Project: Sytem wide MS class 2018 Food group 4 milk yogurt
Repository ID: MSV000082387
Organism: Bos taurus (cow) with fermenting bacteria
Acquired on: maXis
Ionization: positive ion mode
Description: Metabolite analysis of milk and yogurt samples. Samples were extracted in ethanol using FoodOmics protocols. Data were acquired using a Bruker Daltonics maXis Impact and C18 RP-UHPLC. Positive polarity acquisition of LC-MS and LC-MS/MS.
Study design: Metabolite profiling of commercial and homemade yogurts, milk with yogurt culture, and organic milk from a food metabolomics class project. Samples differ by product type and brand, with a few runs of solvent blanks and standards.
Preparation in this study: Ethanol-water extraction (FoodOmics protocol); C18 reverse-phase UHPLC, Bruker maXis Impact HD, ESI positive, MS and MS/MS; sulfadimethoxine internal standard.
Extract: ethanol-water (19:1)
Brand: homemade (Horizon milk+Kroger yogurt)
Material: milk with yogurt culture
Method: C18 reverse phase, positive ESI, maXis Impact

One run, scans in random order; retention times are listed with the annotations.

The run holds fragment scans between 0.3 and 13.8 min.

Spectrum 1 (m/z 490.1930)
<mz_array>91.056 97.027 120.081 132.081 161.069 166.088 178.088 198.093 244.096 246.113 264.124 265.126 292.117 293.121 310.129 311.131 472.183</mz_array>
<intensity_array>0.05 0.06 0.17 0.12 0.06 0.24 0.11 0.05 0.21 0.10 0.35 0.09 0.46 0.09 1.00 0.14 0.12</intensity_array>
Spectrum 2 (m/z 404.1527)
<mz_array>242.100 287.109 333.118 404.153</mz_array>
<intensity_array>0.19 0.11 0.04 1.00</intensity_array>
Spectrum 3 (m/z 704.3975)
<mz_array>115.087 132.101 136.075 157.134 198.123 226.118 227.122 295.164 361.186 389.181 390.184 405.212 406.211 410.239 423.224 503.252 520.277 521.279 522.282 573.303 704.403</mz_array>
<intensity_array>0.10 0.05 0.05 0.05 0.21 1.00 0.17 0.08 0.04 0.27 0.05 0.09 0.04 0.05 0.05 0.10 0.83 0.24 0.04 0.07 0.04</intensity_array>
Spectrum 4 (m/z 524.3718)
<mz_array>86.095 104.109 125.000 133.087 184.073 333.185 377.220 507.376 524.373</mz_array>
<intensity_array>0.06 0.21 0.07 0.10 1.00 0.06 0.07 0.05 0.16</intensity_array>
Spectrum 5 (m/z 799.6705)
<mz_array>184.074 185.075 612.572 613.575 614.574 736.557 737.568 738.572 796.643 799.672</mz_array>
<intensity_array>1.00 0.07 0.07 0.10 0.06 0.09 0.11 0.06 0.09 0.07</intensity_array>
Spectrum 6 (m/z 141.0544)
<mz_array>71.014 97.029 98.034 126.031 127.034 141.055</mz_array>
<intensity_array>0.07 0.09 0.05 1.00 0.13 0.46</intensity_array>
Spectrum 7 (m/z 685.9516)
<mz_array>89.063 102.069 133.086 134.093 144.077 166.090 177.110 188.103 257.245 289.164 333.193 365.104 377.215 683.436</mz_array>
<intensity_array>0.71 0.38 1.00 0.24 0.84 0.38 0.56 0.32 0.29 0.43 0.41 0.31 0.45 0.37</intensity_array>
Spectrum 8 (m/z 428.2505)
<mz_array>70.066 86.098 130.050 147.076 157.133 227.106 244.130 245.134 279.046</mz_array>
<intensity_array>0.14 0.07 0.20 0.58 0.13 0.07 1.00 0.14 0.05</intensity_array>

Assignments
1 (490.1930): C21H32NO12+; most likely C21H31NO12 as [M+H]+. No structure assigned. Likely class: Carboxylic acids and derivatives. Observed at 0.5 min.
Possible structures for C21H31NO12 [M+H]+ (probability): O=C(O)C(Cc1ccccc1)NCC1(O)OCC(O)C(OC2OC(CO)C(O)C(O)C2O)C1O, p=0.24; O=C(O)C(Cc1ccccc1)NCC1(O)OC(CO)C(OC2OC(CO)C(O)C(O)C2O)C1O (in silico), p=0.06; not listed, p=0.70
2 (404.1527): C15H27NNaO10+; most likely C15H27NO10 as [M+Na]+. No structure assigned. Observed at 0.5 min.
Possible structures for C15H27NO10 [M+Na]+ (probability): CC(C)(COC1OC(CO)C(O)C(O)C1O)C(O)C(=O)NCCC(=O)O, p=0.19; not listed, p=0.81
3 (704.3975): C34H54N7O9+; most likely C34H53N7O9 as [M+H]+. No structure assigned. Likely class: Polypeptides. Observed at 4.0 min.
4 (524.3718): Ion formula C26H55NO7P+; adduct and structure open. Likely class: Glycerophospholipids. Observed at 7.7 min.
5 (799.6705): Fragments are those of a sphingomyelin. Mass fits SM 41:2;O2, C46H91N2O6P, as [M+H]+. Sum composition; the individual chains are not resolved. Observed at 10.0 min.
6 (141.0544): C7H9O3+; most likely C7H8O3 as [M+H]+. No structure assigned. Likely class: Pyrans. Observed at 2.1 min.
Possible structures for C7H8O3 [M+H]+ (probability): Ethyl maltol, CCc1occc(=O)c1O, p=0.47; 3-Methoxy-2-methyl-4H-pyran-4-one, COc1c(C)occc1=O, p=0.14; 3-ethyl-5-hydroxypyran-4-one, CCc1cocc(O)c1=O, p=0.10; not listed, p=0.29
7 (685.9516): Level 4: C20H13BrF3N7O10 | [M+K]+. Observed at 7.6 min.
8 (428.2505): C19H34N5O6+; most likely C19H33N5O6 as [M+H]+. No structure assigned. Likely class: Polypeptides. Observed at 1.0 min.
Possible structures for C19H33N5O6 [M+H]+ (probability): CCC(C)C(NC(=O)C(C)N)C(=O)N1CCCC1C(=O)NC(CCC(N)=O)C(=O)O (in silico), p=0.10; CC(C)CC(NC(=O)C(C)N)C(=O)N1CCCC1C(=O)NC(CCC(N)=O)C(=O)O (in silico), p=0.07; not listed, p=0.83
